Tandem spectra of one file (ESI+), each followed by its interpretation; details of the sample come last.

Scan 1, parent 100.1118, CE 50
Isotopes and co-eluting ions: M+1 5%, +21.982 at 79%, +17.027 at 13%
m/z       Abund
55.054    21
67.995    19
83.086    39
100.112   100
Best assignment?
The ion is C6H14N+. Confidence 1.00. Retention 18.9 min.
Assigned peaks: 55.054 C4H7+ (loss of C2H7N); 83.086 C6H11+ (loss of NH3); 100.112 C6H14N+ (precursor)

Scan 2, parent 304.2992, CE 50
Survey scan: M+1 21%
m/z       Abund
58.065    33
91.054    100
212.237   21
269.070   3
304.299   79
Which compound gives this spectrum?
[M]+ of C21H38N: Benzododecinium, CCCCCCCCCCCC[N+](C)(C)Cc1ccccc1, or an isomer much like it. Class: Benzene and substituted derivatives. Confidence 0.97. Retention 18.9 min.
Possible structures for C21H38N [M]+ (probability): 0.97 Benzododecinium, CCCCCCCCCCCC[N+](C)(C)Cc1ccccc1; 0.03 not listed
Assigned peaks: 58.065 C3H8N+; 91.054 C7H7+; 212.237 C14H30N+ (loss of C7H8); 304.299 C21H38N+ (precursor)

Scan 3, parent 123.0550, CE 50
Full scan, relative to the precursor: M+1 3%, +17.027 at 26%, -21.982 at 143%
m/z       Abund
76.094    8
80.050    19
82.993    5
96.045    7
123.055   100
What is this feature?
Likely formula C6H6N2O ([M+H]+, ion C6H7N2O+). Confidence 0.98. Retention 19.0 min.
Possible structures for C6H6N2O [M+H]+ (probability): 0.30 Nicotinamide, NC(=O)c1cccnc1; 0.26 Isonicotinamide, NC(=O)c1ccncc1; 0.44 not listed
Assigned peaks: 80.050 C5H6N+ (loss of HNCO); 96.045 C5H6NO+ (loss of HCN); 123.055 C6H7N2O+ (precursor)

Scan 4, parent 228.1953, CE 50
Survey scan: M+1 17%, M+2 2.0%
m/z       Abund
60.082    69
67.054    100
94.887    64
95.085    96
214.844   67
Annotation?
The ion is C13H26NO2+. Confidence 0.97. Retention 19.0 min.
Assigned peaks: 60.082 C3H10N+ (loss of C10H16O2); 67.054 C5H7+ (loss of C8H19NO2); 95.085 C7H11+ (loss of C6H15NO2)

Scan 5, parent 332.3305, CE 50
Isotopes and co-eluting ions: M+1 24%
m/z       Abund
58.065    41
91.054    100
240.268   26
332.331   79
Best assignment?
[M]+ of C23H42N: Benzyl-dimethyl-tetradecylammonium, CCCCCCCCCCCCCC[N+](C)(C)Cc1ccccc1, or an isomer much like it. Confidence 0.97. Retention 19.0 min.
Possible structures for C23H42N [M]+ (probability): 0.97 Benzyl-dimethyl-tetradecylammonium, CCCCCCCCCCCCCC[N+](C)(C)Cc1ccccc1; 0.03 not listed
Assigned peaks: 58.065 C3H8N+; 91.054 C7H7+; 240.268 C16H34N+ (loss of C7H8); 332.331 C23H42N+ (precursor)

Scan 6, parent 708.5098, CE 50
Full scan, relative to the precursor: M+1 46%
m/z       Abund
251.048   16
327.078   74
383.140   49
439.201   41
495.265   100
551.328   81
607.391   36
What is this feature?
No annotation. Retention 19.0 min.

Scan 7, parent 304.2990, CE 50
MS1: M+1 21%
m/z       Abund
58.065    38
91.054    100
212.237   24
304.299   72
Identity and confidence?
[M]+ of C21H38N: Benzododecinium, CCCCCCCCCCCC[N+](C)(C)Cc1ccccc1, or an isomer much like it. Class: Benzene and substituted derivatives. Confidence 0.97. Retention 19.0 min.
Possible structures for C21H38N [M]+ (probability): 0.97 Benzododecinium, CCCCCCCCCCCC[N+](C)(C)Cc1ccccc1; 0.03 not listed
Assigned peaks: 58.065 C3H8N+; 91.054 C7H7+; 212.237 C14H30N+ (loss of C7H8); 304.299 C21H38N+ (precursor)

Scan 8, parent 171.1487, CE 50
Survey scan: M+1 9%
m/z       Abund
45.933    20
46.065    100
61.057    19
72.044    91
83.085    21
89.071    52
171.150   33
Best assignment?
[M+H]+ of C9H18N2O: 3-Cyclohexyl-1,1-dimethylurea, CN(C)C(=O)NC1CCCCC1. Confidence 0.90. Retention 19.0 min.
Possible structures for C9H18N2O [M+H]+ (probability): 0.90 3-Cyclohexyl-1,1-dimethylurea, CN(C)C(=O)NC1CCCCC1; 0.10 not listed
Assigned peaks: 46.065 C2H8N+ (loss of C7H11NO); 72.044 C3H6NO+ (loss of C6H13N); 83.085 C6H11+ (piece *C1CCCCC1); 89.071 C3H9N2O+ (loss of C6H10); 171.150 C9H19N2O+ (precursor)

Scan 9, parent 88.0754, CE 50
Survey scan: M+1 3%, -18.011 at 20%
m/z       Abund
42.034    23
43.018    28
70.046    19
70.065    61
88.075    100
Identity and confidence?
Likely formula C4H9NO ([M+H]+, ion C4H10NO+). Confidence 0.91. Retention 19.0 min.
Possible structures for C4H9NO [M+H]+ (probability): 0.15 Dimethylacetamide, CC(=O)N(C)C; 0.06 N-ethylacetamide, CCNC(C)=O; 0.04 2-(1-Aziridinyl)ethanol, OCCN1CC1; 0.75 not listed
Assigned peaks: 42.034 C2H4N+ (loss of C2H6O); 43.018 C2H3O+ (loss of C2H7N); 70.065 C4H8N+ (loss of H2O); 88.075 C4H10NO+ (precursor)

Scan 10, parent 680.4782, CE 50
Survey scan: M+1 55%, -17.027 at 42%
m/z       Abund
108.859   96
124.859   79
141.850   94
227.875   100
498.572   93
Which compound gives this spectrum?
Not annotated. Retention 19.0 min.

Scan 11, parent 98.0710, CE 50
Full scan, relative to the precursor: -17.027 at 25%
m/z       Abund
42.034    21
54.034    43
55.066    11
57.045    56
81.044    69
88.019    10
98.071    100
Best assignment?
The ion is C4H8N3+. Confidence 1.00. Retention 19.0 min.
Assigned peaks: 42.034 C2H4N+ (loss of C2H4N2); 54.034 C3H4N+ (loss of CH4N2); 57.045 C2H5N2+ (loss of C2H3N); 81.044 C4H5N2+ (loss of NH3); 98.071 C4H8N3+ (precursor)

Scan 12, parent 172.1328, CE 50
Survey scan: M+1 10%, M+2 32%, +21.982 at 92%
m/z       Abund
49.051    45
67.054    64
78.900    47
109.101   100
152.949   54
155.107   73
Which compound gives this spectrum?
The ion is C9H18NO2+. Confidence 0.94. Retention 19.0 min.
Assigned peaks: 67.054 C5H7+ (loss of C4H11NO2); 109.101 C8H13+ (loss of CH5NO2); 155.107 C9H15O2+ (loss of NH3)

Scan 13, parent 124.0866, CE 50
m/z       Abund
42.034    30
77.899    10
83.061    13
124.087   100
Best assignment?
The ion is C6H10N3+. Confidence 0.98. Retention 19.0 min.
Assigned peaks: 42.034 C2H4N+ (loss of C4H6N2); 83.061 C4H7N2+ (loss of C2H3N); 124.087 C6H10N3+ (precursor)

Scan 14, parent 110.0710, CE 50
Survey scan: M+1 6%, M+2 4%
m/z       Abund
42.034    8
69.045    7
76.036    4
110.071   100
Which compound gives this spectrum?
The ion is C5H8N3+. Confidence 1.00. Retention 19.0 min.
Assigned peaks: 42.034 C2H4N+ (loss of C3H4N2); 69.045 C3H5N2+ (loss of C2H3N); 110.071 C5H8N3+ (precursor)

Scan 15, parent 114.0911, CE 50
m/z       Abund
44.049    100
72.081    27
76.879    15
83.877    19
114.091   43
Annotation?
The ion is C6H12NO+. Confidence 0.97. Retention 19.0 min.
Assigned peaks: 44.049 C2H6N+ (loss of C4H6O); 72.081 C4H10N+ (loss of C2H2O); 114.091 C6H12NO+ (precursor)

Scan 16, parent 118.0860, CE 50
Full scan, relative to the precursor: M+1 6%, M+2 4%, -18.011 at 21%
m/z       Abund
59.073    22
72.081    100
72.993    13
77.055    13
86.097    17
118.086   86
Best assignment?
The ion is C5H12NO2+. Confidence 1.00. Retention 19.1 min.
Assigned peaks: 72.081 C4H10N+ (loss of CH2O2); 118.086 C5H12NO2+ (precursor)

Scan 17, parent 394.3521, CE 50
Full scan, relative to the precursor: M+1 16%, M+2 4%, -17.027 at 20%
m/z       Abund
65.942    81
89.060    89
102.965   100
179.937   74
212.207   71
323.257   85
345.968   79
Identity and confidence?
Not annotated. Retention 19.1 min.

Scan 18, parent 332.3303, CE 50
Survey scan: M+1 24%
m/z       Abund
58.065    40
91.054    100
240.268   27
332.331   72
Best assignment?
[M]+ of C23H42N: Benzyl-dimethyl-tetradecylammonium, CCCCCCCCCCCCCC[N+](C)(C)Cc1ccccc1, or an isomer much like it. Class: Benzene and substituted derivatives. Confidence 0.97. Retention 19.1 min.
Possible structures for C23H42N [M]+ (probability): 0.97 Benzyl-dimethyl-tetradecylammonium, CCCCCCCCCCCCCC[N+](C)(C)Cc1ccccc1; 0.03 not listed
Assigned peaks: 58.065 C3H8N+; 91.054 C7H7+; 240.268 C16H34N+ (loss of C7H8); 332.331 C23H42N+ (precursor)

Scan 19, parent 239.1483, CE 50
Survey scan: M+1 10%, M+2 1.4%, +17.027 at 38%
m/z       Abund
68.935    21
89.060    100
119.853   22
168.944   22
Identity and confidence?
The ion is C10H23O6+. Confidence 0.92. Retention 19.1 min.
Possible structures for C10H22O6 [M+H]+ (probability): 0.36 pentaethylene glycol, OCCOCCOCCOCCOCCO; 0.64 not listed
Assigned peaks: 89.060 C4H9O2+ (loss of C6H14O4)

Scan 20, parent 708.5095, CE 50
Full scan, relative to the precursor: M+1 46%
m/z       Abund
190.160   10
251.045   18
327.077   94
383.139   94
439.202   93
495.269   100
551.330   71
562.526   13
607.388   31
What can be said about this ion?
Unassigned. Retention 19.1 min.

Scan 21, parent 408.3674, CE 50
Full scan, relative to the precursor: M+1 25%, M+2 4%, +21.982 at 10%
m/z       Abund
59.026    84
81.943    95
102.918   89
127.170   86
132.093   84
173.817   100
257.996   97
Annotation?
No annotation. Retention 19.1 min.

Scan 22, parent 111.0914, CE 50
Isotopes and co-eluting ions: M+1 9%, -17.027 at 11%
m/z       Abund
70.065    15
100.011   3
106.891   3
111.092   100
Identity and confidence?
The ion is C6H11N2+. Confidence 0.98. Retention 19.1 min.
Assigned peaks: 70.065 C4H8N+ (loss of C2H3N); 111.092 C6H11N2+ (precursor)

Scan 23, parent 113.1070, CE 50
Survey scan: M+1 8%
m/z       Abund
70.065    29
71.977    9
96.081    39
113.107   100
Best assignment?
The ion is C6H13N2+. Confidence 1.00. Retention 19.1 min.
Assigned peaks: 70.065 C4H8N+ (loss of C2H5N); 96.081 C6H10N+ (loss of NH3); 113.107 C6H13N2+ (precursor)

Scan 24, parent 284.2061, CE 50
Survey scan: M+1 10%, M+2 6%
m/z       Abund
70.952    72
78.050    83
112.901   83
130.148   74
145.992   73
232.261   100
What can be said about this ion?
Unknown. Retention 19.1 min.

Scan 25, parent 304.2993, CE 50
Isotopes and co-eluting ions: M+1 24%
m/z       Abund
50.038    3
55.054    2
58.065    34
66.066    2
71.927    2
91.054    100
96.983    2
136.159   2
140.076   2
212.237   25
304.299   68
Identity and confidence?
The ion is C21H38N+. Class: Benzene and substituted derivatives. Confidence 1.00. Retention 19.1 min.
Assigned peaks: 58.065 C3H8N+; 91.054 C7H7+; 212.237 C14H30N+ (loss of C7H8); 304.299 C21H38N+ (precursor)

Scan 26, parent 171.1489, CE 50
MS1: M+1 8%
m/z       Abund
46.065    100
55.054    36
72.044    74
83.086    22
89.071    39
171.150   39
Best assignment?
[M+H]+ of C9H18N2O: 3-Cyclohexyl-1,1-dimethylurea, CN(C)C(=O)NC1CCCCC1. Class: Organic carbonic acids and derivatives. Confidence 0.92. Retention 19.1 min.
Possible structures for C9H18N2O [M+H]+ (probability): 0.92 3-Cyclohexyl-1,1-dimethylurea, CN(C)C(=O)NC1CCCCC1; 0.08 not listed
Assigned peaks: 46.065 C2H8N+ (loss of C7H11NO); 55.054 C4H7+ (loss of C5H12N2O); 72.044 C3H6NO+ (loss of C6H13N); 83.086 C6H11+ (piece *C1CCCCC1); 89.071 C3H9N2O+ (loss of C6H10); 171.150 C9H19N2O+ (precursor)

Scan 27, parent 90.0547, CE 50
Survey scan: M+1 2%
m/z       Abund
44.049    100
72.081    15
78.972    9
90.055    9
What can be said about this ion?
The ion is C3H8NO2+. Confidence 1.00. Retention 19.1 min.
Possible structures for C3H7NO2 [M+H]+ (probability): 0.23 Alanine, CC(N)C(=O)O; 0.03 Sarcosine, CNCC(=O)O; 0.74 not listed
Assigned peaks: 44.049 C2H6N+ (loss of CH2O2); 90.055 C3H8NO2+ (precursor)

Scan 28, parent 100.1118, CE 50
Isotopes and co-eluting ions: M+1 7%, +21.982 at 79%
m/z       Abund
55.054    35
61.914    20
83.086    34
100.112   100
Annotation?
The ion is C6H14N+. Confidence 1.00. Retention 19.1 min.
Assigned peaks: 55.054 C4H7+ (loss of C2H7N); 83.086 C6H11+ (loss of NH3); 100.112 C6H14N+ (precursor)

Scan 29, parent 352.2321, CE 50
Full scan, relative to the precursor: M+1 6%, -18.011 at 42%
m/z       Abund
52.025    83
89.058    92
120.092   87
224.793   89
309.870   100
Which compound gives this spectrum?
Not annotated. Retention 19.1 min.

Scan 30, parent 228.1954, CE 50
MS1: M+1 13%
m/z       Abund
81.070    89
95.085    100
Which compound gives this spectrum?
The ion is C13H26NO2+. Confidence 1.00. Retention 19.1 min.
Assigned peaks: 81.070 C6H9+ (loss of C7H17NO2); 95.085 C7H11+ (loss of C6H15NO2)

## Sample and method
Instrument: Thermo Orbitrap Exploris 240
Run type: blank
Data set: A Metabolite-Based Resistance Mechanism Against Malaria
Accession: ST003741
